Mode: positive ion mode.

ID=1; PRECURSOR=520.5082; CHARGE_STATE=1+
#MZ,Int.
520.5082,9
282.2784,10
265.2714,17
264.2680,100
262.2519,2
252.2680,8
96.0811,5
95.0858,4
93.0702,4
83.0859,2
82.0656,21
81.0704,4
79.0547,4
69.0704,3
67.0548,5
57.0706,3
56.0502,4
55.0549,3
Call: Level 3: Cer 18:1;O2/16:0 | C34H67NO3 | [M+H-H2O]+. Eluted at 236 s.
Fragment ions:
- 56.0502 C3H6N+
- 67.0548 C5H7+
- 79.0547 C6H7+
- 81.0704 C6H9+
- 82.0656 C5H8N+
- 95.0858 C7H11+
- 96.0811 C6H10N+
- 520.5082 precursor

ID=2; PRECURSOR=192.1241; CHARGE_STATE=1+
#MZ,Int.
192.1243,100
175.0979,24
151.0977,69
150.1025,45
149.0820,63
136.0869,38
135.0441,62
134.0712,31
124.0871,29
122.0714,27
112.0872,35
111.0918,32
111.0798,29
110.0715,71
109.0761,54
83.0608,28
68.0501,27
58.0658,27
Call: Tentative composition C9H14N5+. (p = 0.78). Eluted at 238 s.
Fragment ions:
- 58.0658 C3H8N+
- 68.0501 C4H6N+
- 83.0608 C4H7N2+
- 109.0761 C6H9N2+ loss of C3H5N3
- 110.0715 C5H8N3+ loss of C4H6N2
- 111.0918 C6H11N2+ loss of C3H3N3
- 112.0872 C5H10N3+ loss of C4H4N2
- 122.0714 C6H8N3+ loss of C3H6N2
- 124.0871 C6H10N3+ loss of C3H4N2
- 134.0712 C7H8N3+ loss of C2H6N2
- 136.0869 C7H10N3+ loss of C2H4N2
- 149.0820 C7H9N4+ loss of C2H5N
- 150.1025 C8H12N3+ loss of CH2N2
- 151.0977 C7H11N4+ loss of C2H3N
- 175.0979 C9H11N4+ loss of NH3
- 192.1243 precursor

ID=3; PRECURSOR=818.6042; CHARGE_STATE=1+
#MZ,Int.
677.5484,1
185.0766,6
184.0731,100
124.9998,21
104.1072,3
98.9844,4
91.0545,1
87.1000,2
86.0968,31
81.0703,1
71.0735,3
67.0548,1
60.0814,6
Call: [M+H]+ of PC O-40:7, C48H84NO7P (rule-based lipid annotation). Eluted at 237 s.
Fragment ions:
- 60.0814 C3H10N+
- 86.0968 C5H12N+
- 124.9998 C2H6O4P+
- 184.0731 C5H15NO4P+

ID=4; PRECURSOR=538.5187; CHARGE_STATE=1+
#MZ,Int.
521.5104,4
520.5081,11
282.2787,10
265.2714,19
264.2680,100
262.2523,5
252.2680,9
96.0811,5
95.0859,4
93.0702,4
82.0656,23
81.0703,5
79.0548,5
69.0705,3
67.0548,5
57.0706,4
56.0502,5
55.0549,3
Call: Cer 18:1;O2/16:0, C34H67NO3, [M+H]+; ceramide by its class-specific fragments. Eluted at 236 s.
Fragment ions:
- 56.0502 C3H6N+
- 67.0548 C5H7+
- 79.0548 C6H7+
- 81.0703 C6H9+
- 82.0656 C5H8N+
- 93.0702 C7H9+
- 96.0811 C6H10N+
- 264.2680 C18H34N+
- 282.2787 C18H36NO+
- 520.5081 C34H66NO2+ loss of H2O

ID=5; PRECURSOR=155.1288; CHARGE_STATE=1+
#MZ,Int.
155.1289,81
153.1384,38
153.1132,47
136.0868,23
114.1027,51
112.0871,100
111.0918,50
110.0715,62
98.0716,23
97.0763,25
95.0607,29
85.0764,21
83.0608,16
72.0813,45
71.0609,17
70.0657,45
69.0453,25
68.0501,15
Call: Composition C7H15N4+; not identified further. (p = 0.99). Eluted at 237 s.
Fragment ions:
- 68.0501 C4H6N+ loss of C3H9N3
- 69.0453 C3H5N2+ loss of C4H10N2
- 70.0657 C4H8N+ loss of C3H7N3
- 71.0609 C3H7N2+ loss of C4H8N2
- 72.0813 C4H10N+ loss of C3H5N3
- 83.0608 C4H7N2+ loss of C3H8N2
- 85.0764 C4H9N2+ loss of C3H6N2
- 95.0607 C5H7N2+ loss of C2H8N2
- 97.0763 C5H9N2+ loss of C2H6N2
- 98.0716 C4H8N3+ loss of C3H7N
- 110.0715 C5H8N3+ loss of C2H7N
- 111.0918 C6H11N2+ loss of CH4N2
- 112.0871 C5H10N3+ loss of C2H5N
- 114.1027 C5H12N3+ loss of C2H3N
- 155.1289 precursor

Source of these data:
Instrument: Q Exactive
Study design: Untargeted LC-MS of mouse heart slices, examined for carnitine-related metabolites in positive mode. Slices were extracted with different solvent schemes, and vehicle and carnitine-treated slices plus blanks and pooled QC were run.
Method: C8 column, positive mode, Q Exactive
Run type: pooled QC
Project: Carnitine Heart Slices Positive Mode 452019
